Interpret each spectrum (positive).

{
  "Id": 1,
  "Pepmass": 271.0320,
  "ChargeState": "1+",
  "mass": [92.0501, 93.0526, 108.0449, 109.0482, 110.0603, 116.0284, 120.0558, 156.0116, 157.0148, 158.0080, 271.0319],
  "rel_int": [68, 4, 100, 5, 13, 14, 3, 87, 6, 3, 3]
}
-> Neutral formula C9H10N4O2S2 ([M+H]+); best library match sulfamethizole, SMILES Cc1nnc(NS(=O)(=O)c2ccc(N)cc2)s1. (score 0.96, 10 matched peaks). tR 156 s.
Fragment ions: 92.0501 C6H6N+ (C3H5N3O2S2 lost); 108.0449 C6H6NO+ (C3H5N3OS2 lost); 110.0603 C6H8NO+ (C3H3N3OS2 lost); 116.0284 C3H6N3S+ (C6H5NO2S lost); 120.0558 C6H6N3+ (C3H5NO2S2 lost); 156.0116 C6H6NO2S+ (C3H5N3S lost); 271.0319 precursor

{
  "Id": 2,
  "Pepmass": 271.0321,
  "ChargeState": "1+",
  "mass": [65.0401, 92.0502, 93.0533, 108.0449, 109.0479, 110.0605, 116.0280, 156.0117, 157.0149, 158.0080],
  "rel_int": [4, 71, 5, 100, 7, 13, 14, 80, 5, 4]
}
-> Level 2: sulfamethizole | C9H10N4O2S2 | [M+H]+ | Cc1nnc(NS(=O)(=O)c2ccc(N)cc2)s1. Class: Benzene and substituted derivatives. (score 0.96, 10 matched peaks). tR 158 s.
Fragment ions: 92.0502 C6H6N+ (C3H5N3O2S2 lost); 108.0449 C6H6NO+ (C3H5N3OS2 lost); 110.0605 C6H8NO+ (C3H3N3OS2 lost); 116.0280 C3H6N3S+ (C6H5NO2S lost); 156.0117 C6H6NO2S+ (C3H5N3S lost)

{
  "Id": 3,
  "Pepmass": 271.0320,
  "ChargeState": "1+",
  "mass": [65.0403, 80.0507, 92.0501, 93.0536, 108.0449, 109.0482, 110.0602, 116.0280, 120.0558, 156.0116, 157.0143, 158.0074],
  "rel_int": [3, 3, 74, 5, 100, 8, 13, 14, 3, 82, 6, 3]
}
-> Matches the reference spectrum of sulfamethizole. Formula C9H10N4O2S2, ion [M+H]+, structure Cc1nnc(NS(=O)(=O)c2ccc(N)cc2)s1. A positional isomer or stereoisomer could give the same spectrum. (Benzenoids > Benzene and substituted derivatives). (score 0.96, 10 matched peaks). tR 159 s.
Fragment ions: 80.0507 C5H6N+ (C4H5N3O2S2 lost); 92.0501 C6H6N+ (C3H5N3O2S2 lost); 108.0449 C6H6NO+ (C3H5N3OS2 lost); 110.0602 C6H8NO+ (C3H3N3OS2 lost); 116.0280 C3H6N3S+ (C6H5NO2S lost); 120.0558 C6H6N3+ (C3H5NO2S2 lost); 156.0116 C6H6NO2S+ (C3H5N3S lost)

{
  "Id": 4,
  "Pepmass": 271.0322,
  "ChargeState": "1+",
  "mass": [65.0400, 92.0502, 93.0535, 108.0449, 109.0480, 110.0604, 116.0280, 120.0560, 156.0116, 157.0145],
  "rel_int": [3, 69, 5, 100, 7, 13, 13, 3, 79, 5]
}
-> C9H10N4O2S2, seen as [M+H]+. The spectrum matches sulfamethizole, Cc1nnc(NS(=O)(=O)c2ccc(N)cc2)s1 (MSI level 2). Isomers are not excluded. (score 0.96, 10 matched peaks). tR 161 s.
Fragment ions: 92.0502 C6H6N+ (C3H5N3O2S2 lost); 108.0449 C6H6NO+ (C3H5N3OS2 lost); 110.0604 C6H8NO+ (C3H3N3OS2 lost); 116.0280 C3H6N3S+ (C6H5NO2S lost); 120.0560 C6H6N3+ (C3H5NO2S2 lost); 156.0116 C6H6NO2S+ (C3H5N3S lost)

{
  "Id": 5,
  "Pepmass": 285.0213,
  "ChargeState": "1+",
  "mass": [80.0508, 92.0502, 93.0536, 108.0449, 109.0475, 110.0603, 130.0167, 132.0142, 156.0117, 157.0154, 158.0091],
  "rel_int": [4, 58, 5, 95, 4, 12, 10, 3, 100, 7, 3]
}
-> [M+H]+, C10H9ClN4O2S, Nc1ccc(S(=O)(=O)Nc2ccc(Cl)nn2)cc1, Sulfachloropyridazine [level 2]. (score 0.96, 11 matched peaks). tR 172 s.
Fragment ions: 92.0502 C6H6N+ (C4H4ClN3O2S lost); 108.0449 C6H6NO+ (C4H4ClN3OS lost); 110.0603 C6H8NO+ (C4H2ClN3OS lost); 130.0167 C4H5ClN3+ (C6H5NO2S lost); 156.0117 C6H6NO2S+ (C4H4ClN3 lost)

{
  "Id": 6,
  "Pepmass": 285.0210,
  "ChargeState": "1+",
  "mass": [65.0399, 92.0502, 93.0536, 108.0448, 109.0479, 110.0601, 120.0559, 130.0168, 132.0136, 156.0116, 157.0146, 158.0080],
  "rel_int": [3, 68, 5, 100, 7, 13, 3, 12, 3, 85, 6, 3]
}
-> [M+H]+, C10H9ClN4O2S, Nc1ccc(S(=O)(=O)Nc2ccc(Cl)nn2)cc1, Sulfachloropyridazine [level 2]. Class: Benzenoids > Benzene and substituted derivatives. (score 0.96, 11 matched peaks). tR 173 s.
Fragment ions: 92.0502 C6H6N+ (C4H4ClN3O2S lost); 108.0448 C6H6NO+ (C4H4ClN3OS lost); 110.0601 C6H8NO+ (C4H2ClN3OS lost); 120.0559 C6H6N3+ (C4H4ClNO2S lost); 130.0168 C4H5ClN3+ (C6H5NO2S lost); 156.0116 C6H6NO2S+ (C4H4ClN3 lost)

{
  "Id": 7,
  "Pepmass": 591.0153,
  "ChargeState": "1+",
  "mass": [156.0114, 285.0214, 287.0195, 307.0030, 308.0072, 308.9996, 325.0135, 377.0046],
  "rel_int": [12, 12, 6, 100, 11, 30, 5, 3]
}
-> Ion formula C20H18Cl2N8NaO4S2+; adduct and structure open. tR 174 s.

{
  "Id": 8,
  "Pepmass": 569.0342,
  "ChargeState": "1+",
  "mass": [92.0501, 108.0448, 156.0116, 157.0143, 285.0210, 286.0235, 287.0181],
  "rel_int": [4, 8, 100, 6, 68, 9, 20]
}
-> Ion formula C20H19Cl2N8O4S2+; adduct and structure open. tR 174 s.
Fragment ions: 92.0501 C6H6N+; 108.0448 C6H6NO+

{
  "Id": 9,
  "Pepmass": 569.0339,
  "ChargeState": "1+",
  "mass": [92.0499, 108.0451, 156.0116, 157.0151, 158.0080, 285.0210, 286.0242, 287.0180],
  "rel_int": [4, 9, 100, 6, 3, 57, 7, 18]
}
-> Ion formula C20H19Cl2N8O4S2+; adduct and structure open. Class: Benzene and substituted derivatives. tR 177 s.
Fragment ions: 92.0499 C6H6N+; 108.0451 C6H6NO+

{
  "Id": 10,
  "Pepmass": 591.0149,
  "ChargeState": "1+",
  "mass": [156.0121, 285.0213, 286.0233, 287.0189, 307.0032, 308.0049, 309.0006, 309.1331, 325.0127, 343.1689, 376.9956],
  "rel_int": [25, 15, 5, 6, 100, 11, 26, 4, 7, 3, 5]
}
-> Ion formula C20H18Cl2N8NaO4S2+; adduct and structure open. Class: Benzene and substituted derivatives. tR 177 s.

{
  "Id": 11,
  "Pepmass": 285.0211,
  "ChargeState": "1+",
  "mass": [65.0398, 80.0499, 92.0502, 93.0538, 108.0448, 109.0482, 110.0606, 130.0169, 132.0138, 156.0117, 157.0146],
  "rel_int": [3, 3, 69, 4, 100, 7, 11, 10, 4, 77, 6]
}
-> C10H9ClN4O2S, seen as [M+H]+. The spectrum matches Sulfachloropyridazine, Nc1ccc(S(=O)(=O)Nc2ccc(Cl)nn2)cc1 (MSI level 2). Compound class: Benzenoids / Benzene and substituted derivatives. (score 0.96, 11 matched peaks) Possibly an in-source product of scan 10. tR 178 s.
Fragment ions: 80.0499 C5H6N+; 92.0502 C6H6N+ (C4H4ClN3O2S lost); 108.0448 C6H6NO+ (C4H4ClN3OS lost); 110.0606 C6H8NO+ (C4H2ClN3OS lost); 130.0169 C4H5ClN3+ (C6H5NO2S lost); 156.0117 C6H6NO2S+ (C4H4ClN3 lost)

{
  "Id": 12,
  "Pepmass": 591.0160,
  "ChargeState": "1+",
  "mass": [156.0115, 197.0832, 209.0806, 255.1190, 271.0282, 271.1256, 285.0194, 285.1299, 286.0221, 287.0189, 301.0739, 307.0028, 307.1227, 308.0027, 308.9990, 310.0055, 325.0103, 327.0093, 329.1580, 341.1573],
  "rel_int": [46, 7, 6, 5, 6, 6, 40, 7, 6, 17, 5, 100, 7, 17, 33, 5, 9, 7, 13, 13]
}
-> Ion formula C20H18Cl2N8NaO4S2+; adduct and structure open. Class: Benzene and substituted derivatives. tR 179 s.

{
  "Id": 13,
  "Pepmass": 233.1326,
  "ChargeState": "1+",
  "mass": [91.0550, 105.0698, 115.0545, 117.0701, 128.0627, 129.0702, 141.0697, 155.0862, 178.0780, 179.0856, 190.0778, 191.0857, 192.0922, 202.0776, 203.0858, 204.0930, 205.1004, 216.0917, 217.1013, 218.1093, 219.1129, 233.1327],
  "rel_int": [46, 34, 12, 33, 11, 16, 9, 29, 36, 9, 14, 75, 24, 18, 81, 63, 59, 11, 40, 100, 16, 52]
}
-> Ion formula C18H17+; adduct and structure open. Class: Dibenzocycloheptenes. tR 227 s.
Fragment ions: 91.0550 C7H7+ (C11H10 lost); 105.0698 C8H9+ (C10H8 lost); 115.0545 C9H7+ (C9H10 lost); 117.0701 C9H9+ (C9H8 lost); 128.0627 C10H8+•; 129.0702 C10H9+ (C8H8 lost); 141.0697 C11H9+ (C7H8 lost); 155.0862 C12H11+ (C6H6 lost); 178.0780 C14H10+•; 179.0856 C14H11+ (C4H6 lost); 190.0778 C15H10+•; 191.0857 C15H11+ (C3H6 lost); 203.0858 C16H11+ (C2H6 lost); 217.1013 C17H13+ (CH4 lost); 218.1093 C17H14+•; 233.1327 precursor

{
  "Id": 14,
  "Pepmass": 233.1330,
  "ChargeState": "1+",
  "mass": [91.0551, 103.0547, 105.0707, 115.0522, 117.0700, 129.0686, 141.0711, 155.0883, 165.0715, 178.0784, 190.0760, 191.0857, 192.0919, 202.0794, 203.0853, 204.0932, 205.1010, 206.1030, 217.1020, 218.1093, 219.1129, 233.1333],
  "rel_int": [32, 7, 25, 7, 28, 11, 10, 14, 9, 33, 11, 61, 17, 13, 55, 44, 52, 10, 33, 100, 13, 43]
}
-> Ion formula C18H17+; adduct and structure open. tR 228 s.
Fragment ions: 91.0551 C7H7+ (C11H10 lost); 103.0547 C8H7+ (C10H10 lost); 105.0707 C8H9+ (C10H8 lost); 117.0700 C9H9+ (C9H8 lost); 141.0711 C11H9+ (C7H8 lost); 178.0784 C14H10+•; 191.0857 C15H11+ (C3H6 lost); 203.0853 C16H11+ (C2H6 lost); 204.0932 C16H12+•; 205.1010 C16H13+ (C2H4 lost); 217.1020 C17H13+ (CH4 lost); 218.1093 C17H14+•; 233.1333 precursor

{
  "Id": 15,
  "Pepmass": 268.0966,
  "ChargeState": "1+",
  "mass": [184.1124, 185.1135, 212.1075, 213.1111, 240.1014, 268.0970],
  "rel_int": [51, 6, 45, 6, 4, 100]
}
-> Ion formula C16H14NO3+; adduct and structure open. Class: Coumarins and derivatives. tR 253 s.
Fragment ions: 184.1124 C13H14N+ (C3O3 lost); 212.1075 C14H14NO+ (C2O2 lost); 268.0970 precursor
Structure candidates for C16H15NO4 [M+H-H2O]+, most likely first: Coumarin 343, O=C(O)c1cc2cc3c4c(c2oc1=O)CCCN4CCC3: 0.30; other: 0.70

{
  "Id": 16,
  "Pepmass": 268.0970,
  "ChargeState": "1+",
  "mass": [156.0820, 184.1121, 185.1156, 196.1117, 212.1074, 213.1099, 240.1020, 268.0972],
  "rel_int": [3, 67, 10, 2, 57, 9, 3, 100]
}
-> Ion formula C16H14NO3+; adduct and structure open. Class: Coumarins and derivatives. tR 255 s.
Fragment ions: 184.1121 C13H14N+ (C3O3 lost); 212.1074 C14H14NO+ (C2O2 lost); 240.1020 C15H14NO2+ (CO lost); 268.0972 precursor

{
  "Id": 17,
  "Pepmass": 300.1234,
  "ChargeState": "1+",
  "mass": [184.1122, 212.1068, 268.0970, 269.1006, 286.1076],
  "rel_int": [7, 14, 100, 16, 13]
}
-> Likely formula C17H17NO4 ([M+H]+, ion C17H18NO4+). Class: Coumarins and derivatives. tR 256 s.
Fragment ions: 184.1122 C13H14N+ (C4H4O4 lost); 212.1068 C14H14NO+ (C3H4O3 lost); 268.0970 C16H14NO3+ (CH4O lost); 286.1076 C16H16NO4+ (CH2 lost)
Structure candidates for C17H17NO4 [M+H]+, most likely first: COC(=O)c1cc2cc3c4c(c2oc1=O)CCCN4CCC3 (in silico): 0.20; other: 0.80

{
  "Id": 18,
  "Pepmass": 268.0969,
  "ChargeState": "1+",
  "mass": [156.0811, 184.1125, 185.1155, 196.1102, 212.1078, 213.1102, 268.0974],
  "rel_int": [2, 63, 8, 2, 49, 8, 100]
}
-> Ion formula C16H14NO3+; adduct and structure open. Class: Coumarins and derivatives. tR 256 s.
Fragment ions: 184.1125 C13H14N+ (C3O3 lost); 212.1078 C14H14NO+ (C2O2 lost); 268.0974 precursor
Structure candidates for C16H15NO4 [M+H-H2O]+, most likely first: Coumarin 343, O=C(O)c1cc2cc3c4c(c2oc1=O)CCCN4CCC3: 0.30; other: 0.70

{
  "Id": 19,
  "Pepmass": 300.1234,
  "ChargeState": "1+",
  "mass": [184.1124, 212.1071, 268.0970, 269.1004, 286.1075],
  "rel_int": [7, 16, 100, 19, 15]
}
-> Likely formula C17H17NO4 ([M+H]+, ion C17H18NO4+). Class: Coumarins and derivatives. tR 257 s.
Fragment ions: 184.1124 C13H14N+ (C4H4O4 lost); 212.1071 C14H14NO+ (C3H4O3 lost); 268.0970 C16H14NO3+ (CH4O lost); 286.1075 C16H16NO4+ (CH2 lost)
Structure candidates for C17H17NO4 [M+H]+, most likely first: COC(=O)c1cc2cc3c4c(c2oc1=O)CCCN4CCC3 (in silico): 0.20; other: 0.80

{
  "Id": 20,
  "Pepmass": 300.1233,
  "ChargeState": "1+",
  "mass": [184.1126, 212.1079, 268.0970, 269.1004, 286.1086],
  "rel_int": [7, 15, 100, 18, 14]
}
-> Likely formula C17H17NO4 ([M+H]+, ion C17H18NO4+). Class: Coumarins and derivatives. tR 259 s.
Fragment ions: 184.1126 C13H14N+ (C4H4O4 lost); 212.1079 C14H14NO+ (C3H4O3 lost); 268.0970 C16H14NO3+ (CH4O lost); 286.1086 C16H16NO4+ (CH2 lost)
Structure candidates for C17H17NO4 [M+H]+, most likely first: COC(=O)c1cc2cc3c4c(c2oc1=O)CCCN4CCC3 (in silico): 0.20; other: 0.80

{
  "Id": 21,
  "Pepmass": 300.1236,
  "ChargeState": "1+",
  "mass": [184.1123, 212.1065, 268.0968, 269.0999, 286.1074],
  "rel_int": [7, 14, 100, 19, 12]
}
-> Likely formula C17H17NO4 ([M+H]+, ion C17H18NO4+). tR 261 s.
Fragment ions: 184.1123 C13H14N+ (C4H4O4 lost); 268.0968 C16H14NO3+ (CH4O lost); 286.1074 C16H16NO4+ (CH2 lost)
Structure candidates for C17H17NO4 [M+H]+, most likely first: COC(=O)c1cc2cc3c4c(c2oc1=O)CCCN4CCC3 (in silico): 0.20; other: 0.80

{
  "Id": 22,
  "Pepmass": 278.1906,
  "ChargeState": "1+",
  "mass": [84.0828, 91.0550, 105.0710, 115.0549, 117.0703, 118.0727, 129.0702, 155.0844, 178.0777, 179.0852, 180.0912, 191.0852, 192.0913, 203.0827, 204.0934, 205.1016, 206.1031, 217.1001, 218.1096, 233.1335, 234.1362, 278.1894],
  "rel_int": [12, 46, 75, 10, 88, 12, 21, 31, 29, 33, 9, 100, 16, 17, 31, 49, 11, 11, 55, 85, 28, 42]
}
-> Ion formula C20H24N+; adduct and structure open. Class: Dibenzocycloheptenes. tR 262 s.
Fragment ions: 91.0550 C7H7+ (C13H17N lost); 105.0710 C8H9+ (C12H15N lost); 115.0549 C9H7+ (C11H17N lost); 117.0703 C9H9+ (C11H15N lost); 129.0702 C10H9+ (C10H15N lost); 178.0777 C14H10+•; 179.0852 C14H11+ (C6H13N lost); 191.0852 C15H11+ (C5H13N lost); 204.0934 C16H12+•; 205.1016 C16H13+ (C4H11N lost); 218.1096 C17H14+•; 233.1335 C18H17+ (C2H7N lost); 278.1894 precursor

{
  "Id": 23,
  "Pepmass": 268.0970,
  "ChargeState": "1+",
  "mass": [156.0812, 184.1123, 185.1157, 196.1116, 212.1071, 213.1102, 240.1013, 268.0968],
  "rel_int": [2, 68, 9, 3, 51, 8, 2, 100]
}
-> Ion formula C16H14NO3+; adduct and structure open. Class: Coumarins and derivatives. Possibly formed in the source. tR 274 s.
Fragment ions: 184.1123 C13H14N+ (C3O3 lost); 212.1071 C14H14NO+ (C2O2 lost); 268.0968 precursor

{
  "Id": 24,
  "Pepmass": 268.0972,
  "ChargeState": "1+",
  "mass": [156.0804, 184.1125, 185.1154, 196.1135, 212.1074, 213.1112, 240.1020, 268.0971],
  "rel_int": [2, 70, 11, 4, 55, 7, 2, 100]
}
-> Ion formula C16H14NO3+; adduct and structure open. Class: Coumarins and derivatives. Possibly formed in the source. tR 275 s.
Fragment ions: 184.1125 C13H14N+ (C3O3 lost); 196.1135 C14H14N+ (C2O3 lost); 212.1074 C14H14NO+ (C2O2 lost); 268.0971 precursor

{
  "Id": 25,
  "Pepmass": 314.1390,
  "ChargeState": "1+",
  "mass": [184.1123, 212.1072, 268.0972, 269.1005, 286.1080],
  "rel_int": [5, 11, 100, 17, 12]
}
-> [M+H]+ of C18H19NO4: Coumarin 314, CCOC(=O)c1cc2cc3c4c(c2oc1=O)CCCN4CCC3, or an isomer much like it. tR 276 s.
Fragment ions: 184.1123 C13H14N+ (C5H6O4 lost); 212.1072 C14H14NO+ (C4H6O3 lost); 268.0972 C16H14NO3+ (C2H6O lost); 286.1080 C16H16NO4+ (C2H4 lost)
Structure candidates for C18H19NO4 [M+H]+, most likely first: Coumarin 314, CCOC(=O)c1cc2cc3c4c(c2oc1=O)CCCN4CCC3: 0.45; other: 0.55

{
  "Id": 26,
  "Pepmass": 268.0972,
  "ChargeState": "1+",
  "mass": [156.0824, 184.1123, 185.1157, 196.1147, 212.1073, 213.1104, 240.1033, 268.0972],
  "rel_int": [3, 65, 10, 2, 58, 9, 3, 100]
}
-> Ion formula C16H14NO3+; adduct and structure open. Class: Coumarins and derivatives. Possibly formed in the source. tR 277 s.
Fragment ions: 184.1123 C13H14N+ (C3O3 lost); 212.1073 C14H14NO+ (C2O2 lost); 240.1033 C15H14NO2+ (CO lost); 268.0972 precursor

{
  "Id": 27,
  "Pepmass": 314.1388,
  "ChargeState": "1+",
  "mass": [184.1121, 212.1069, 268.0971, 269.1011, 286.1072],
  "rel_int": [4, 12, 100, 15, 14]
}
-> Ion formula C18H20NO4+; adduct and structure open. Class: Coumarins and derivatives. tR 307 s.
Fragment ions: 212.1069 C14H14NO+ (C4H6O3 lost); 268.0971 C16H14NO3+ (C2H6O lost); 286.1072 C16H16NO4+ (C2H4 lost)

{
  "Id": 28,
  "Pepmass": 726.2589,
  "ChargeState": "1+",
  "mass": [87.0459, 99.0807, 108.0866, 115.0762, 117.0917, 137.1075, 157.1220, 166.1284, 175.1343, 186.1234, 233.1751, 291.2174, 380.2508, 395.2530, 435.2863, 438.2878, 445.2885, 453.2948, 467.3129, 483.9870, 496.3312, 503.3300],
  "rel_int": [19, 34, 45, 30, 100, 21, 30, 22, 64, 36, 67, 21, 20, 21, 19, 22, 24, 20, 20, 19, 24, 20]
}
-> C35H43BrF2N7O3+ fits the precursor and fragments; [M+H]+ of C35H42BrF2N7O3. Structure not assigned. tR 439 s.
Fragment ions: 99.0807 C6H11O+; 115.0762 C6H11O2+; 117.0917 C6H13O2+; 137.1075 C8H13N2+; 395.2530 C22H33F2N2O2+; 483.9870 C20H9BrF2N5O3+

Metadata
Mass spectrometer: impact HD
Study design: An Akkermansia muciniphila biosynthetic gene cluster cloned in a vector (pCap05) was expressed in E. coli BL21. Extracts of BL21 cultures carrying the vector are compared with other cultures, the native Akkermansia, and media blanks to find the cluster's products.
Run type: pooled QC
Title: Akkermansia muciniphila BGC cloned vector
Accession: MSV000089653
